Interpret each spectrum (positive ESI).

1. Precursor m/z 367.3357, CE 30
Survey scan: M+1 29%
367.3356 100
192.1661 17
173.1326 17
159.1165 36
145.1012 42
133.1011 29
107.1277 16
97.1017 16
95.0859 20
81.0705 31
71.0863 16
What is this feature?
Ion formula C27H43+; adduct and structure open. May be an in-source fragment. Retention 154 s.
Fragment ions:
71.0863 = C5H11+
81.0705 = C6H9+
95.0859 = C7H11+
97.1017 = C7H13+
133.1011 = C10H13+
145.1012 = C11H13+
159.1165 = C12H15+
173.1326 = C13H17+
367.3356 = C27H43+ precursor

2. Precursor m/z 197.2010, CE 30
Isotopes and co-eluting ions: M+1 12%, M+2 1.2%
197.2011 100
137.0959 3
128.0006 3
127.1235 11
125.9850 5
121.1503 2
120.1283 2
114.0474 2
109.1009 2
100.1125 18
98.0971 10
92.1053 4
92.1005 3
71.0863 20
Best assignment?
Ion formula C12H25N2+; adduct and structure open. Retention 164 s.
Fragment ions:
71.0863 = C5H11+
98.0971 = C6H12N+
100.1125 = C6H14N+
109.1009 = C8H13+
127.1235 = C7H15N2+
197.2011 = C12H25N2+ precursor

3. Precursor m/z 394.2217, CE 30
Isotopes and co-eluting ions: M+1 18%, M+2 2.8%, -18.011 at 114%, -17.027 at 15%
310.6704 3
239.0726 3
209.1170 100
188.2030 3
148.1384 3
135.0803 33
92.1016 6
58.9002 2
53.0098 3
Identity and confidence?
Best structure, with high confidence: Bisphenol A bis(2,3-dihydroxypropyl) ether, CC(C)(c1ccc(OCC(O)CO)cc1)c1ccc(OCC(O)CO)cc1 (C21H28O6, [M+NH4]+). Class: Benzene and substituted derivatives. Retention 160 s.
Fragment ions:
135.0803 = C9H11O+
209.1170 = C12H17O3+ (piece *C(C)(C)c1ccc(OCC(O)CO)cc1)
Ranked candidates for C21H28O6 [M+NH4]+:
Bisphenol A bis(2,3-dihydroxypropyl) ether, CC(C)(c1ccc(OCC(O)CO)cc1)c1ccc(OCC(O)CO)cc1 0.93
none of these 0.07

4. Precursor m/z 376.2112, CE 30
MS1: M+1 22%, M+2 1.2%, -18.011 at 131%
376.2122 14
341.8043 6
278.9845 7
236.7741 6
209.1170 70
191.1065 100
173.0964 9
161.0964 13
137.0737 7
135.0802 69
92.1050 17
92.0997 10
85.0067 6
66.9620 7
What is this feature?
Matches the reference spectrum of Bisphenol A (2,3-dihydroxypropyl) glycidyl ether. Formula C21H26O5, ion [M+NH4]+, structure CC(C)(c1ccc(OCC(O)CO)cc1)c1ccc(OCC2CO2)cc1. Retention 162 s.
Fragment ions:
135.0802 = C9H11O+
161.0964 = C11H13O+
173.0964 = C12H13O+
191.1065 = C12H15O2+ (piece *C(C)(C)c1ccc(OCC2CO2)cc1)
209.1170 = C12H17O3+ (piece *C(C)(C)c1ccc(OCC(O)CO)cc1)
376.2122 = C21H30NO5+ precursor

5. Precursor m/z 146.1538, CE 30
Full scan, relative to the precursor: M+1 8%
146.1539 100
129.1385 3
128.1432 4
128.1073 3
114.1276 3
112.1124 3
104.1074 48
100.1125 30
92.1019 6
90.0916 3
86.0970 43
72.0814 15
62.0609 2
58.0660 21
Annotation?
C8H20NO+; most likely C8H19NO as [M+H]+. No structure assigned. Class: Organonitrogen compounds. Retention 156 s.
Fragment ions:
58.0660 = C3H8N+
62.0609 = C2H8NO+
72.0814 = C4H10N+
86.0970 = C5H12N+
90.0916 = C4H12NO+
100.1125 = C6H14N+
104.1074 = C5H14NO+
112.1124 = C7H14N+
114.1276 = C7H16N+
128.1432 = C8H18N+
146.1539 = C8H20NO+ precursor
Ranked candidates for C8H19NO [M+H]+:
N-ethyl-N-propylpropan-1-amine oxide, CCC[N+]([O-])(CC)CCC 0.31
CCCC[N+](C)([O-])CCC (in silico) 0.06
none of these 0.63

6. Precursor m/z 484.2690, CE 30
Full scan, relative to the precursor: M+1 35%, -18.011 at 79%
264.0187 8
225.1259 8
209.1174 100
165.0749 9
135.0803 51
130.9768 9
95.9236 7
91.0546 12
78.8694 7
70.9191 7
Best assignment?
C28H38NO6+; most likely C28H34O6 as [M+NH4]+. No structure assigned. Class: Benzene and substituted derivatives. Retention 156 s.
Fragment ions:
91.0546 = C7H7+
135.0803 = C9H11O+
209.1174 = C12H17O3+
Ranked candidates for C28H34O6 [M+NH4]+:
CC(C)(c1ccc(OCC(O)CO)cc1)c1ccc(OCC(O)COCc2ccccc2)cc1 (in silico) 0.22
none of these 0.78

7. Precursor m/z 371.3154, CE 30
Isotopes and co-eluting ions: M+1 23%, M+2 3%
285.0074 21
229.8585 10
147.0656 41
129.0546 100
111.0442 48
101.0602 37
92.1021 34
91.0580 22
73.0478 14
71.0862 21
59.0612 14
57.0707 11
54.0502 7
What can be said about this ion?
[M+H]+ of C22H42O4. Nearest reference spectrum Di(2-ethylhexyl) adipate, CCCCC(CC)COC(=O)CCCCC(=O)OCC(CC)CCCC; the fit is partial, so an isomer is as likely. Retention 157 s.
Fragment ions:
57.0707 = C4H9+
71.0862 = C5H11+
101.0602 = C5H9O2+
111.0442 = C6H7O2+
129.0546 = C6H9O3+
147.0656 = C6H11O4+

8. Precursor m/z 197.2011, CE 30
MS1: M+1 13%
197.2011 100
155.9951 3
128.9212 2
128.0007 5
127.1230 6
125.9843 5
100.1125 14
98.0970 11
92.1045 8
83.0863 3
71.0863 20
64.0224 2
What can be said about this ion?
Ion formula C12H25N2+; adduct and structure open. Retention 154 s.
Fragment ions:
71.0863 = C5H11+
83.0863 = C6H11+
98.0970 = C6H12N+
100.1125 = C6H14N+
127.1230 = C7H15N2+
197.2011 = C12H25N2+ precursor

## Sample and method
Organism or sample type: Homo sapiens
Mass spectrometer: Thermo Q Exactive Orbitrap
Study design: Human CD34+ derived erythroid cells were CRISPR edited to delete GLUT1 (SLC2A1) or given a non-targeting guide, then differentiated into reticulocytes. Metabolomics and lipidomics were run to find metabolic changes from GLUT1 absence.
Material: cultured CD34+-derived reticulocytes
Extract: MeOH:MeCN:H2O (5:3:2)
Method: lipidomics, positive mode
Study: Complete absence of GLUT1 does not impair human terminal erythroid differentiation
